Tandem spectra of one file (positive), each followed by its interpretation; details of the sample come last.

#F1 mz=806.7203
strong (>30%): 806.7209 [precursor]
medium (5-30%): 184.0737 [C9H12O4+•] 507.4409 [C32H59O4+] 509.4576 [C32H61O4+] 522.5233 [C34H68NO2+] 533.4557 [C34H61O4+] 535.4725 [C34H63O4+] 547.4728 [C35H63O4+] 549.4844 550.5557 [C36H72NO2+] 561.4900 [C36H65O4+] 575.5026 [C37H67O4+] 788.7893
weak (<5%): 519.4404 [C33H59O4+] 521.4572 [C33H61O4+] 540.5339 [C34H70NO3+] 563.5037 [C36H67O4+] 568.5647 [C36H74NO3+]
Result: Level 4: C50H96NO6+. RT 10.0 min.

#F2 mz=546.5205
strong (>30%): 264.2679 [C18H34N+] 546.5230 [precursor]
medium (5-30%): 262.2437 262.2596 264.2886 282.2782 516.5049 528.5120
weak (<5%): 252.2732
Result: [M+H-H2O]+ of Cer 18:1;O2/18:1, C36H69NO3 (rule-based lipid annotation). RT 10.0 min.

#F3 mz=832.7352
strong (>30%): 832.7380 [precursor]
medium (5-30%): 533.4528 535.4713 [C34H63O4+] 537.4884 [C34H65O4+] 547.4704 [C35H63O4+] 550.5544 [C36H72NO2+] 559.4706 [C36H63O4+] 561.4822 568.5651 [C36H74NO3+] 573.4865 [C37H65O4+] 575.5012 815.7046
weak (<5%): 549.4851 563.5022 [C36H67O4+] 587.5031 [C38H67O4+] 601.5185 [C39H69O4+] 603.5319 814.8043
Result: Composition C52H98NO6+; not identified further. Class: Glycerolipids. Confidence 1.00. RT 10.1 min.

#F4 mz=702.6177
strong (>30%): 369.3524 [C27H45+] 381.3554 383.3627 697.5955 702.6078
medium (5-30%): 119.0874 131.0908 184.0718 255.2121 [C19H27+] 283.2445 339.2969 383.3996
weak (<5%): 123.1163
Result: Lipid: CE 21:5 (C48H76O2, [M+NH4]+). RT 10.5 min.

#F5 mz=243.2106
strong (>30%): 243.2100 [precursor]
medium (5-30%): 67.0571 79.0555 93.0742 105.0720 107.0868 109.1021 [C8H13+] 133.1022 [C10H13+] 135.1169 [C10H15+] 147.1166 [C11H15+] 149.1316 161.1328 [C12H17+] 161.1487 173.1335 [C13H17+] 187.1503
weak (<5%): 91.0574 119.0860 [C9H11+] 131.0859 [C10H11+]
Result: Composition C18H27+; not identified further. Confidence 1.00. RT 10.7 min.

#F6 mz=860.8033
strong (>30%): 561.5244 [C37H69O3+] 563.5275 579.5322 580.5311 [C36H70NO4+] 587.5400 [C39H71O3+] 601.5204 843.7759
medium (5-30%): 443.3691 [C33H47+] 552.4946 561.5062 563.5576 563.5917 575.4869 575.5068 [C37H67O4+] 577.5240 577.6104 580.5645 [C37H74NO3+] 587.5690
Result: Composition C55H106NO5+; not identified further. Class: Glycerolipids. Confidence 1.00. RT 10.8 min.

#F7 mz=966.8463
strong (>30%): 966.8423 [precursor]
medium (5-30%): 599.5026 [C39H67O4+] 645.5804 [C42H77O4+] 669.5794 949.8185 959.7924
weak (<5%): 600.5305 601.5196 [C39H69O4+] 619.5740 625.5162 643.5538 667.5666 [C44H75O4+] 668.5552 671.5922 671.6162 884.7686 [C56H102NO6+] 884.8034 906.6420
Result: [M+NH4]+ of TG 59:6, C62H108O6 (rule-based lipid annotation). RT 10.8 min.

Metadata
Organism or sample type: Homo sapiens
This injection: material: plasma; method: QTOF positive mode
Project: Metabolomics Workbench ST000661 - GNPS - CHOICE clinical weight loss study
